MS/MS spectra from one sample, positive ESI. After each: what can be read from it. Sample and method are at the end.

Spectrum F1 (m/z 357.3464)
69.0697 28 C5H9+
86.0960 421 C5H12N+
87.0988 28
97.1001 31 C7H13+
103.1222 31 C5H15N2+
112.0746 40 C6H10NO+
322.3080 38 C21H40NO+
339.3364 47 C21H43N2O+
357.3470 999 precursor
Assignment: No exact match. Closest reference: 3-hydroxylauroyl cadaverine, CCCCCCCCCC(O)CC(=O)NCCCCCN ([M+H]+ 301.2850), shifted by +56.0626 (+C4H8). Ion C21H45N2O2+, neutral C21H44N2O2. Probably C4H8 more (longer chain); the site is not known. The scaffold is a hypothesis. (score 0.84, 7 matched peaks). Observed at 10.6 min.

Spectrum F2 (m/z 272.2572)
69.0689 23
83.0844 76 C6H11+
97.1005 43 C7H13+
150.0541 484
159.0667 33
167.0590 156
173.0829 69
185.0693 49
226.2518 999 C15H32N+
227.2548 127
272.2573 306 precursor
Assignment: Likely formula C16H33NO2 ([M+H]+, ion C16H34NO2+). Observed at 10.7 min.
Candidates for C16H33NO2 [M+H]+, with the chance of each: 2-aminohexadecanoic acid, CCCCCCCCCCCCCCC(N)C(=O)O: 0.50 | something else: 0.50

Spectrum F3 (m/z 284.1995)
85.1005 5
86.0957 112 C5H12N+
95.0848 8
118.0643 6
130.0642 11
132.1012 148
144.0800 59 C10H10N+
145.0865 12
155.1427 13
172.0747 29 C11H10NO+
173.0825 495 C11H11NO+•
174.0871 76
175.0902 6
184.0748 80 C12H10NO+
185.0797 13
186.0903 70 C12H12NO+
187.0973 30
198.0903 64 C13H12NO+
199.0965 22
200.1058 26 C13H14NO+
212.1057 23 C14H14NO+
213.1121 10
214.1227 8
226.1220 5
240.2320 7
284.2001 999 precursor
Assignment: The ion is C19H26NO+. May be an in-source fragment. Observed at 11.2 min.

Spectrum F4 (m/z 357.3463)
69.0692 53 C5H9+
86.0956 539 C5H12N+
87.0987 30
103.1219 44 C5H15N2+
112.0745 28 C6H10NO+
129.1007 36 C6H13N2O+
322.3093 32 C21H40NO+
339.3370 43 C21H43N2O+
357.3465 999 precursor
Assignment: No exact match. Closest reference: 3-hydroxydecanoyl cadaverine, CCCCCCCC(O)CC(=O)NCCCCCN ([M+H]+ 273.2537), shifted by +84.0939 (+C6H12). Likely C21H44N2O2, observed as [M+H]+. Reads as C6H12 more (longer chain). Treat the relationship as a lead only. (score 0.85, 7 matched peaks). Observed at 10.6 min.

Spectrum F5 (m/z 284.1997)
86.0958 113 C5H12N+
95.0851 8
118.0646 8
130.0643 16
132.1011 124
144.0801 70 C10H10N+
145.0868 18
155.1422 12
172.0747 35 C11H10NO+
173.0827 588 C11H11NO+•
174.0870 90
184.0752 94 C12H10NO+
185.0798 18
186.0906 81 C12H12NO+
187.0971 35
198.0905 75 C13H12NO+
199.0966 24
200.1061 27 C13H14NO+
212.1068 29 C14H14NO+
213.1132 11
214.1217 10
240.2311 8
284.2001 999 precursor
Assignment: The ion is C19H26NO+. May be an in-source fragment. Observed at 11.2 min.

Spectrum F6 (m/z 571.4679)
86.0960 418 C5H12N+
132.1011 823 C6H14NO2+
133.1055 61
240.2311 53 C15H30NO+
286.2378 999
287.2410 164
Assignment: The ion is C32H63N2O6+. Observed at 11.2 min.

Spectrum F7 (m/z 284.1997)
86.0960 58 C5H12N+
118.0645 8
130.0652 16
132.1012 63
144.0804 79 C10H10N+
145.0860 21
172.0752 38 C11H10NO+
173.0830 651 C11H11NO+•
174.0873 102
175.0909 8
184.0750 103 C12H10NO+
185.0803 15
186.0907 97 C12H12NO+
187.0972 33
198.0910 84 C13H12NO+
199.0969 28
200.1064 35 C13H14NO+
212.1061 30 C14H14NO+
213.1140 10
214.1221 11
284.2004 999 precursor
Assignment: The ion is C19H26NO+. May be an in-source fragment. Observed at 11.3 min.

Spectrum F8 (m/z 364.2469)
91.0538 66 C7H7+
95.0852 38 C7H11+
119.0486 104 C8H7O+
123.0433 138 C7H7O2+
136.0750 985 C8H10NO+
137.0794 59
147.0429 84 C9H7O2+
165.0538 315 C9H9O3+
166.0585 37
182.0806 999 C9H12NO3+
183.0832 83
183.1728 26
318.2427 34
364.2479 60 precursor
Assignment: Neutral formula C21H33NO4 ([M+H]+); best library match N-Dodecanoyl-L-Tyrosine, SMILES CCCCCCCCCCCC(=O)NC(Cc1ccc(O)cc1)C(=O)O. The spectrum does not place double bonds or branches. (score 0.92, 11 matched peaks). Observed at 11.2 min.

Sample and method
Organism: Burkholderia
Acquired on: impact
Sample: extract: ethyl acetate; medium: LB; time: 48 h
Dataset: Burkholderia trimethoprim LB
